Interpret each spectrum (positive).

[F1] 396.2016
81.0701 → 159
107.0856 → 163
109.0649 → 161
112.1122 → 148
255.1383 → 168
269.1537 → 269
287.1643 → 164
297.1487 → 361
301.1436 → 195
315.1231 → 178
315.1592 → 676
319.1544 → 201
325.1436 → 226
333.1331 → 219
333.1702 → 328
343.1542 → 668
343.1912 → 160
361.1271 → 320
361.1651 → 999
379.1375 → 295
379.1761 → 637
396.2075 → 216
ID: Peaks explained: 361.1651 C20H25O6+, 343.1542 C20H23O5+, 315.1592 C19H23O4+. Likely formula C20H26O7 ([M+NH4]+, ion C20H30NO7+). Estimated probability 0.97. Eluted at 6.1 min.

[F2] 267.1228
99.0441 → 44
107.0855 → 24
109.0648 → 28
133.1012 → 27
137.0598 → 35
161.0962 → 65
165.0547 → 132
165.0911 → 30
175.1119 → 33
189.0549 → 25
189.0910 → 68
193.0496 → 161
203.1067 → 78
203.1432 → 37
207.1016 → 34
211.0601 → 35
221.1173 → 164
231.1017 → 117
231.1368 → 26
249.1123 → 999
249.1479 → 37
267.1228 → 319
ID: Assigned ions: 249.1123 C14H17O4+, 221.1173 C13H17O3+, 193.0496 C10H9O4+. Likely formula C14H18O5 ([M+H]+, ion C14H19O5+). Estimated probability 0.91. Eluted at 6.1 min.

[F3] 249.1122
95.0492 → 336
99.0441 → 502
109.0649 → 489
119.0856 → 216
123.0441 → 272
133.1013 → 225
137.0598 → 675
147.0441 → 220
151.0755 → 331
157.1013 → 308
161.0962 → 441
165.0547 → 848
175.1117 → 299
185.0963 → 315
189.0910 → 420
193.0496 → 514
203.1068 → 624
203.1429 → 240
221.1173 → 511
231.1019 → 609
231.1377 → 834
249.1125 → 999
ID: Fragments: 231.1019 C14H15O3+, 203.1068 C13H15O2+, 165.0547 C9H9O3+, 137.0598 C8H9O2+. The ion is C14H17O4+. Estimated probability 1.00. Eluted at 6.1 min.

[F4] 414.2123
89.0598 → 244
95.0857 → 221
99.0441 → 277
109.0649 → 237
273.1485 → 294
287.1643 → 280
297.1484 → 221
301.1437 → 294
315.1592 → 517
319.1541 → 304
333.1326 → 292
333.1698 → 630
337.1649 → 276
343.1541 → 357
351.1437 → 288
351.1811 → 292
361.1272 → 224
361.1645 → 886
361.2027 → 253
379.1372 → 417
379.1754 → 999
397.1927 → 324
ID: Main product ions: 379.1754 C20H27O7+, 361.1645 C20H25O6+, 333.1698 C19H25O5+, 315.1592 C19H23O4+. Likely formula C20H28O8 ([M+NH4]+, ion C20H32NO8+). Estimated probability 0.97. Eluted at 6.1 min.

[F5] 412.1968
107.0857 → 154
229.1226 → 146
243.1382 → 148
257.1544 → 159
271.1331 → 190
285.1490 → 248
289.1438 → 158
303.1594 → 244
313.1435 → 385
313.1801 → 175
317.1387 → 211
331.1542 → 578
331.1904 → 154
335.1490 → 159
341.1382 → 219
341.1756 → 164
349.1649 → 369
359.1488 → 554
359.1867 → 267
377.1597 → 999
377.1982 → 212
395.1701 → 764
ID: Assigned ions: 395.1701 C20H27O8+, 377.1597 C20H25O7+. Likely formula C20H26O8 ([M+NH4]+, ion C20H30NO8+). Estimated probability 0.96. Eluted at 6.2 min.

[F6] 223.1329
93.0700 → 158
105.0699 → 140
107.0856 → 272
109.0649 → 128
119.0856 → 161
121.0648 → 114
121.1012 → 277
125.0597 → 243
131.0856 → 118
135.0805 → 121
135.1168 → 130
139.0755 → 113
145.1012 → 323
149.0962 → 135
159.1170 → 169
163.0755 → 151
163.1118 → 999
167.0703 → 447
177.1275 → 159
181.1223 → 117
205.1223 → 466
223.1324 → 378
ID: Fragments: 205.1223 C13H17O2+, 163.1118 C11H15O+. The ion is C13H19O3+. Estimated probability 1.00. Eluted at 6.2 min.

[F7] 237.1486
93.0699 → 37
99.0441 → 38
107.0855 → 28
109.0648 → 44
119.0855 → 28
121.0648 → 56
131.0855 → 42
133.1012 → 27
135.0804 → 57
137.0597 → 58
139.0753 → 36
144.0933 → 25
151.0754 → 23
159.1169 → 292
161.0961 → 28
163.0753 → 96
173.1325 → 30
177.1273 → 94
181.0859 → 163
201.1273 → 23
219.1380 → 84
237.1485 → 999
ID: Fragment formulas: 181.0859 C10H13O3+, 159.1169 C12H15+. Likely formula C14H20O3 ([M+H]+, ion C14H21O3+). Estimated probability 0.90. Eluted at 6.2 min.

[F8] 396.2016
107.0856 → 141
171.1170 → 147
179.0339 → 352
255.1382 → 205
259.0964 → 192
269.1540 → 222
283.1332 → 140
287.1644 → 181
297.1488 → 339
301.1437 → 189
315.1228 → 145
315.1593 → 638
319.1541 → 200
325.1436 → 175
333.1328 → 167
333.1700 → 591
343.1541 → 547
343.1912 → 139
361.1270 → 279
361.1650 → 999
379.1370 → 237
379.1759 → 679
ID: Peaks explained: 379.1759 C20H27O7+, 361.1650 C20H25O6+, 333.1700 C19H25O5+, 315.1593 C19H23O4+. Likely formula C20H26O7 ([M+NH4]+, ion C20H30NO7+). Estimated probability 0.95. Eluted at 6.2 min.

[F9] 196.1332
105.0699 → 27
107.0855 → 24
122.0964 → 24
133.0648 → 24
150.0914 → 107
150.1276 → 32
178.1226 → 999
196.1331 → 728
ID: Fragments: 178.1226 C11H16NO+, 150.0914 C9H12NO+. The ion is C11H18NO2+. Estimated probability 1.00. Eluted at 6.3 min.

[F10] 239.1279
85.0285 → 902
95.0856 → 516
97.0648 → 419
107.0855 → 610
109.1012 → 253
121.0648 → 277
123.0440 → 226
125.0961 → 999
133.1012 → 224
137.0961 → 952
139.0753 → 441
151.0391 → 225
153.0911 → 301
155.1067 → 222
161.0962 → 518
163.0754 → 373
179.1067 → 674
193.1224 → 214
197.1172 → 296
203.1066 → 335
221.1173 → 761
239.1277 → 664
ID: Fragments: 221.1173 C13H17O3+, 179.1067 C11H15O2+, 137.0961 C9H13O+, 125.0961 C8H13O+, 107.0855 C8H11+, 85.0285 C4H5O2+. The ion is C13H19O4+. Estimated probability 1.00. Eluted at 6.3 min.

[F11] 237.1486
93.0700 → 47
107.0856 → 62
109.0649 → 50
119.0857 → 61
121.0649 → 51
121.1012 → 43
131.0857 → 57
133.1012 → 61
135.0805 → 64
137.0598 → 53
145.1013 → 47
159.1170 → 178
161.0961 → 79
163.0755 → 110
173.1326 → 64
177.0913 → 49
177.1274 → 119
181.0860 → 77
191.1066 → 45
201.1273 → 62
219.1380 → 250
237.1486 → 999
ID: Assigned ions: 219.1380 C14H19O2+, 177.1274 C12H17O+, 163.0755 C10H11O2+, 161.0961 C11H13O+, 159.1170 C12H15+, 135.0805 C9H11O+. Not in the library, but it fragments like parthenolide (C=C1C(=O)OC2C1CCC(C)=CCCC1(C)OC21) offset by -12.0000 = -C. That gives C14H20O3 ([M+H]+). Treat the relationship as a lead only. Eluted at 6.3 min.

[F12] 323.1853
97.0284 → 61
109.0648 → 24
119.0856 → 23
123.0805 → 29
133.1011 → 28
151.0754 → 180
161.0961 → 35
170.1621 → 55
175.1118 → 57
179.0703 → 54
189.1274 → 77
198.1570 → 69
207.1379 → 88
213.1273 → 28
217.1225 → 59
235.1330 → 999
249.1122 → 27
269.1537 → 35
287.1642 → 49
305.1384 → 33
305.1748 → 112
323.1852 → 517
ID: Main product ions: 305.1748 C18H25O4+, 235.1330 C14H19O3+, 151.0754 C9H11O2+. The ion is C18H27O5+. Estimated probability 1.00. Eluted at 6.3 min.

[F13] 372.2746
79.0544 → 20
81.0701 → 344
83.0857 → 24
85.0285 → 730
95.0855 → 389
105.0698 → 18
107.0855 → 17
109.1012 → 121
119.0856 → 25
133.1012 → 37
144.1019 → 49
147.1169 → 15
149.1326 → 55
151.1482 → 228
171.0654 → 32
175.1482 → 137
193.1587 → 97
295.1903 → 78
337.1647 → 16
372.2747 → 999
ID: Main product ions: 95.0855 C7H11+, 85.0285 C4H5O2+. CAR 13:1;O, C20H37NO5, [M+H]+; acylcarnitine by its class-specific fragments. Eluted at 6.3 min.

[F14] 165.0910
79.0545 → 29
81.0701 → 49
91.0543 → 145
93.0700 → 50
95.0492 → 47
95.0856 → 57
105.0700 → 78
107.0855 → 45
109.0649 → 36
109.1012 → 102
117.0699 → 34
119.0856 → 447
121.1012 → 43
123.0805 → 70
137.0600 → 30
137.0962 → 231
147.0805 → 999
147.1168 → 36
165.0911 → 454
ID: Main product ions: 147.0805 C10H11O+, 137.0962 C9H13O+, 119.0856 C9H11+, 91.0543 C7H7+. The ion is C10H13O2+. Estimated probability 1.00. Eluted at 6.4 min.

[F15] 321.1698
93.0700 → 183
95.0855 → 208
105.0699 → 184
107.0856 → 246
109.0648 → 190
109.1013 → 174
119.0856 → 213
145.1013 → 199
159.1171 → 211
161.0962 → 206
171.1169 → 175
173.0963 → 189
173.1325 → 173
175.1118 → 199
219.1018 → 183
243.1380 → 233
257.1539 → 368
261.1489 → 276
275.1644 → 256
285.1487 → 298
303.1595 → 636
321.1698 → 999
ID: Fragment formulas: 303.1595 C18H23O4+, 285.1487 C18H21O3+, 275.1644 C17H23O3+, 261.1489 C16H21O3+, 257.1539 C17H21O2+, 107.0856 C8H11+. The ion is C18H25O5+. Estimated probability 1.00. Eluted at 6.4 min.

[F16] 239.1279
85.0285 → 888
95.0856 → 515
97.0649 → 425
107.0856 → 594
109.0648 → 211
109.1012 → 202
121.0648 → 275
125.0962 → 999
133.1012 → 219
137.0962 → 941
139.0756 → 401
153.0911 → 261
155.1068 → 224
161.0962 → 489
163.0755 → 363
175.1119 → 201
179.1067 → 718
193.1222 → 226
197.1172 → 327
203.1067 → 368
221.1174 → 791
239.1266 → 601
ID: Fragment formulas: 221.1174 C13H17O3+, 179.1067 C11H15O2+, 137.0962 C9H13O+, 125.0962 C8H13O+, 107.0856 C8H11+, 85.0285 C4H5O2+. Likely formula C13H18O4 ([M+H]+, ion C13H19O4+). Estimated probability 0.96. Eluted at 6.4 min.

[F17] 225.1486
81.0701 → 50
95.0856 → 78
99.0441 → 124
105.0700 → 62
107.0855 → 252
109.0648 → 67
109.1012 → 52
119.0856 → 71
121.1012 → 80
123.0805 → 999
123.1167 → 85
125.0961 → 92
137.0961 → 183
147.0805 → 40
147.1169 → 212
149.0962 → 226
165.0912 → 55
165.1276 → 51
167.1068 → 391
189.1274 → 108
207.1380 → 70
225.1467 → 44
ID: Fragment formulas: 167.1068 C10H15O2+, 149.0962 C10H13O+, 147.1169 C11H15+, 137.0961 C9H13O+, 123.0805 C8H11O+, 107.0855 C8H11+. The ion is C13H21O3+. Estimated probability 1.00. Eluted at 6.4 min.

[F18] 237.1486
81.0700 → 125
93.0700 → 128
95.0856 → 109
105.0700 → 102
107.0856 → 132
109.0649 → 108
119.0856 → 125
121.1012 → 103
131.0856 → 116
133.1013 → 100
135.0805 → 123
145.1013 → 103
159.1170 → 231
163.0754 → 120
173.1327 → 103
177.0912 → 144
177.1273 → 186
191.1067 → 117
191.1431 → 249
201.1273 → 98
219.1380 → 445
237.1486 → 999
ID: Peaks explained: 219.1380 C14H19O2+, 191.1431 C13H19O+, 159.1170 C12H15+. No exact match. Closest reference: parthenolide, C=C1C(=O)OC2C1CCC(C)=CCCC1(C)OC21 ([M+H]+ 249.1485), shifted by -12.0000 (-C). That gives C14H20O3 ([M+H]+). The formula is firmer than the structure. Eluted at 6.4 min.

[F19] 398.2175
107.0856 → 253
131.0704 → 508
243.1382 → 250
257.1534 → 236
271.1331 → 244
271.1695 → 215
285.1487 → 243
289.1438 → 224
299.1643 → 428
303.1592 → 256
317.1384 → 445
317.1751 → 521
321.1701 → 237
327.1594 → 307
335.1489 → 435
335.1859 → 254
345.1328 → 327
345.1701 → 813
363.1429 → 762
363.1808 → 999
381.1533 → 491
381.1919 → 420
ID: Peaks explained: 363.1808 C20H27O6+, 345.1701 C20H25O5+. Likely formula C20H28O7 ([M+NH4]+, ion C20H32NO7+). Estimated probability 0.95. Eluted at 6.4 min.

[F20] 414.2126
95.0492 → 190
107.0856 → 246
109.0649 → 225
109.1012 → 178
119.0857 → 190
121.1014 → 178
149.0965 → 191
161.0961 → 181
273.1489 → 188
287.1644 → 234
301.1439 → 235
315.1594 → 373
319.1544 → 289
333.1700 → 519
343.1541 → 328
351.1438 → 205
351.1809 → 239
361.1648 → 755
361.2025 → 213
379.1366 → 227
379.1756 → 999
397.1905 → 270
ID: Fragments: 379.1756 C20H27O7+, 361.1648 C20H25O6+, 333.1700 C19H25O5+, 315.1594 C19H23O4+. Likely formula C20H28O8 ([M+NH4]+, ion C20H32NO8+). Estimated probability 0.98. Eluted at 6.4 min.

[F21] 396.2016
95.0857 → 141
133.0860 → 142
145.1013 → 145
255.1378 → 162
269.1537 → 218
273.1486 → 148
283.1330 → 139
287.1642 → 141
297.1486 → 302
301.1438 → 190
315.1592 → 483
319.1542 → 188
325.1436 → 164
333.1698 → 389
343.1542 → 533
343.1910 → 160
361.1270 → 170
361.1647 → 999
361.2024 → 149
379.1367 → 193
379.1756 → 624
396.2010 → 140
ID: Peaks explained: 379.1756 C20H27O7+, 361.1647 C20H25O6+. Likely formula C20H26O7 ([M+NH4]+, ion C20H30NO7+). Estimated probability 0.95. Eluted at 6.4 min.

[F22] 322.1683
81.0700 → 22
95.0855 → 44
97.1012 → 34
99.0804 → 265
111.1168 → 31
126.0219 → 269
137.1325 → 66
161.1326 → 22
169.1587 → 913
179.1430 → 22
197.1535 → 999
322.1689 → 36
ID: Peaks explained: 197.1535 C12H21O2+, 169.1587 C11H21O+, 137.1325 C10H17+, 126.0219 C2H8NO3S+, 99.0804 C6H11O+, 95.0855 C7H11+. Likely formula C14H27NO5S ([M+H]+, ion C14H28NO5S+). Likely class: Fatty Acyls. Estimated probability 0.99. Eluted at 6.5 min.
Possible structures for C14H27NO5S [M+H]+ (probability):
- CCCCCC(=O)CCCCCC(=O)NCCS(=O)(=O)O (in silico) 6%
- CCCCCCCC(=O)CCCC(=O)NCCS(=O)(=O)O (in silico) 6%
- CCCCCCCCC(=O)CCC(=O)NCCS(=O)(=O)O (in silico) 4%
- other 84%

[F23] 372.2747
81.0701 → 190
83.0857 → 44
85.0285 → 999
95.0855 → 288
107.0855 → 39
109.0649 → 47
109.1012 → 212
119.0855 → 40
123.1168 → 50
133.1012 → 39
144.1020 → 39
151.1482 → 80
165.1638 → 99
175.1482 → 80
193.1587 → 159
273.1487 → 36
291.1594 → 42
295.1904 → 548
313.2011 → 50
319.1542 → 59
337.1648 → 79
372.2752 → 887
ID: Peaks explained: 295.1904 C17H27O4+, 85.0285 C4H5O2+. [M+H]+ of CAR 13:1;O, C20H37NO5 (rule-based lipid annotation). Eluted at 6.5 min.

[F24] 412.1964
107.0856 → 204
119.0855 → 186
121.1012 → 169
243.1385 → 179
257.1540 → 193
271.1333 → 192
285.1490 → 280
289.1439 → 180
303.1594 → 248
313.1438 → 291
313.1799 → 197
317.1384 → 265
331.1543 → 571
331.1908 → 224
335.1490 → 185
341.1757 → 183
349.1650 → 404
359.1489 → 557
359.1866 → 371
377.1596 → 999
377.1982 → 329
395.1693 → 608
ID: Main product ions: 395.1693 C20H27O8+, 377.1596 C20H25O7+. Likely formula C20H26O8 ([M+NH4]+, ion C20H30NO8+). Estimated probability 0.94. Eluted at 6.5 min.

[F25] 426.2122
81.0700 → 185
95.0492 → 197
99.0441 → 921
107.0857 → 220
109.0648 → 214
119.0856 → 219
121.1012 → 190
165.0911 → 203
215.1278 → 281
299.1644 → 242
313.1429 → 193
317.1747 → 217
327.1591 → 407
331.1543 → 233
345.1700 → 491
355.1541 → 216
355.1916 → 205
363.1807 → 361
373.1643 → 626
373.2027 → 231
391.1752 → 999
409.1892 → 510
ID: Peaks explained: 391.1752 C21H27O7+, 373.1643 C21H25O6+, 345.1700 C20H25O5+, 99.0441 C5H7O2+. Likely formula C21H28O8 ([M+NH4]+, ion C21H32NO8+). Estimated probability 0.95. Eluted at 6.5 min.

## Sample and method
Source given for the study: environmental samples
MS platform: Q Exactive
Preparation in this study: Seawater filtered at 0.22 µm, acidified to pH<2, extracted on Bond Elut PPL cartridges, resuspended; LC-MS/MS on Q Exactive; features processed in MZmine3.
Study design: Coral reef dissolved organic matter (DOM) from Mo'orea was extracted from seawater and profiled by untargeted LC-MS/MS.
Material: seawater DOM (PPL extract)
Method: Q Exactive LC-MS/MS, PPL extract
Setting: coral reef, Mo'orea
Project: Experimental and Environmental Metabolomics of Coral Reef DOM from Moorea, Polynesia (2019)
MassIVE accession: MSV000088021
